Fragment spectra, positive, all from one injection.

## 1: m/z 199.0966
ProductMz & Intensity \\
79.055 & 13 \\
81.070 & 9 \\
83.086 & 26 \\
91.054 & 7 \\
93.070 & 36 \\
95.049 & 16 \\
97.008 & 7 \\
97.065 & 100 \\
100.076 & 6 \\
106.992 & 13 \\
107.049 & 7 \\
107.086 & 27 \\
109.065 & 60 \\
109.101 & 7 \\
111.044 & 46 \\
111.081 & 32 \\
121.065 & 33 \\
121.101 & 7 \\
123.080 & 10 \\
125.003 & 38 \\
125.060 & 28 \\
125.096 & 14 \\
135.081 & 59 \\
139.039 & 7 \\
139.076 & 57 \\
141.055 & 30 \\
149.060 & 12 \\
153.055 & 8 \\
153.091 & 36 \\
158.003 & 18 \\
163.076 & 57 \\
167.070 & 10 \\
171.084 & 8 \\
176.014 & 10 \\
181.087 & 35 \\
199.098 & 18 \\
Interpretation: C10H15O4+; most likely C10H14O4 as [M+H]+. No structure assigned. tR 3.5 min.
Peak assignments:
199.098: C10H15O4+ (precursor)
181.087: C10H13O3+ loss of H2O
167.070: C9H11O3+ loss of CH4O
163.076: C10H11O2+ loss of 2 H2O
153.091: C9H13O2+ loss of CH2O2
153.055: C8H9O3+ loss of C2H6O
149.060: C9H9O2+ loss of CH6O2
141.055: C7H9O3+ loss of C3H6O
139.076: C8H11O2+ loss of C2H4O2
139.039: C7H7O3+ loss of C3H8O
135.081: C9H11O+ loss of CH2O2 + H2O
125.096: C8H13O+ loss of C2H2O3
125.060: C7H9O2+ loss of C3H6O2
123.080: C8H11O+ loss of C2H4O3
121.101: C9H13+ loss of CH2O4
121.065: C8H9O+ loss of C2H6O3
111.081: C7H11O+ loss of C3H4O3
111.044: C6H7O2+ loss of C4H8O2
109.101: C8H13+ loss of C2H2O4
109.065: C7H9O+ loss of C3H6O3
107.086: C8H11+ loss of C2H4O4
107.049: C7H7O+ loss of C3H8O3
97.065: C6H9O+
95.049: C6H7O+
93.070: C7H9+
91.054: C7H7+
83.086: C6H11+
81.070: C6H9+
79.055: C6H7+

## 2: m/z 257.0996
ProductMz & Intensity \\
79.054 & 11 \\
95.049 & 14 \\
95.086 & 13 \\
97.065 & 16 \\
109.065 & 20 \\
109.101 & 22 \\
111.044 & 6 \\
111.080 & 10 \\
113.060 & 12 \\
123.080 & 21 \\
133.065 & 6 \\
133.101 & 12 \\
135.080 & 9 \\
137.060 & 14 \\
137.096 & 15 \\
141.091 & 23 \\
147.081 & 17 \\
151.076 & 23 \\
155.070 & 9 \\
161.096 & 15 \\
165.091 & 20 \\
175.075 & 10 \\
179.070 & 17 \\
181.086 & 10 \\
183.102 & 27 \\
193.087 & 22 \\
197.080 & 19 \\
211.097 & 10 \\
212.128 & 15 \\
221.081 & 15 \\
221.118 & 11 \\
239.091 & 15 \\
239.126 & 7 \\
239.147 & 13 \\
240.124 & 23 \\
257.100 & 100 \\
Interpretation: The ion is C10H18NaO6+. Another ion of the same compound would help confirm this. tR 3.5 min.
Peak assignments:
257.100: C10H18NaO6+ (precursor)
197.080: C10H13O4+ loss of H5NaO2
183.102: C10H15O3+ loss of H3NaO3
181.086: C10H13O3+ loss of H5NaO3
179.070: C10H11O3+ loss of H7NaO3
165.091: C10H13O2+ loss of H5NaO4
155.070: C8H11O3+
151.076: C9H11O2+
141.091: C8H13O2+
137.096: C9H13O+
137.060: C8H9O2+
135.080: C9H11O+
133.065: C9H9O+
123.080: C8H11O+
113.060: C6H9O2+
111.080: C7H11O+
111.044: C6H7O2+
109.101: C8H13+
109.065: C7H9O+
97.065: C6H9O+
95.086: C7H11+
95.049: C6H7O+
79.054: C6H7+

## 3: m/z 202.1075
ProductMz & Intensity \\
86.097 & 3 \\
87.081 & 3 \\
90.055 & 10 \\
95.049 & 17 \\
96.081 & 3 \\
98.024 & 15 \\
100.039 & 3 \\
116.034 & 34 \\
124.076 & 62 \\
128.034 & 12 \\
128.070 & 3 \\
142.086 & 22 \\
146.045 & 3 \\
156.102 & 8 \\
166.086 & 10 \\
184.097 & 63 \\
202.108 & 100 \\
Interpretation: The ion is C9H16NO4+. tR 3.5 min.
Peak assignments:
202.108: C9H16NO4+ (precursor)
184.097: C9H14NO3+ loss of H2O
166.086: C9H12NO2+ loss of 2 H2O
156.102: C8H14NO2+ loss of CH2O2
146.045: C5H8NO4+ loss of C4H8
142.086: C7H12NO2+ loss of C2H4O2
128.070: C6H10NO2+ loss of C3H6O2
128.034: C5H6NO3+ loss of C4H10O
124.076: C7H10NO+ loss of C2H6O3
116.034: C4H6NO3+ loss of C5H10O
100.039: C4H6NO2+
98.024: C4H4NO2+
96.081: C6H10N+
95.049: C6H7O+
90.055: C3H8NO2+
87.081: C5H11O+
86.097: C5H12N+

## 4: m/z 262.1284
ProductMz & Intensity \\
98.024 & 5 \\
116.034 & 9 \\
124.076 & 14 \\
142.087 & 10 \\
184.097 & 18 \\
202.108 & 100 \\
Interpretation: C11H20NO6+; most likely C11H19NO6 as [M+H]+. No structure assigned. Likely class: Carboxylic acids and derivatives. tR 3.5 min.
Peak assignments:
202.108: C9H16NO4+ loss of C2H4O2
184.097: C9H14NO3+ loss of C2H6O3
142.087: C7H12NO2+
124.076: C7H10NO+
116.034: C4H6NO3+
98.024: C4H4NO2+
Structure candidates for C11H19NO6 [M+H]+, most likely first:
CC(=O)OCC(C)(C)C(O)C(=O)NCCC(=O)O (in silico) 0.12
CC(=O)OC(=O)CCNC(=O)C(O)C(C)(C)CO 0.05
other 0.83

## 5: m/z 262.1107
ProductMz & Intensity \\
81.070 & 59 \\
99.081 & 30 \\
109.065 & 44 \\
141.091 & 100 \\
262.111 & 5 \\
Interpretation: The ion is C11H20NO4S+. Likely class: Carboxylic acids and derivatives. tR 3.7 min.
Peak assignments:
262.111: C11H20NO4S+ (precursor)
141.091: C8H13O2+
109.065: C7H9O+
99.081: C6H11O+
81.070: C6H9+

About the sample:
Species: Pseudo-nitzschia delicatissima
Instrument: Q-Exactive
Study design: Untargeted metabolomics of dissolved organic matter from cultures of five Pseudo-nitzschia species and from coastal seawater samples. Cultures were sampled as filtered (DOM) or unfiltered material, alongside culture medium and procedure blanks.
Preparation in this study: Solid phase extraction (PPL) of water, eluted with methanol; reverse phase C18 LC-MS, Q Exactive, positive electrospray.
Material: culture dissolved organic matter
Extract: unfiltered
Dataset: Pseudonitzschia Metabolomes
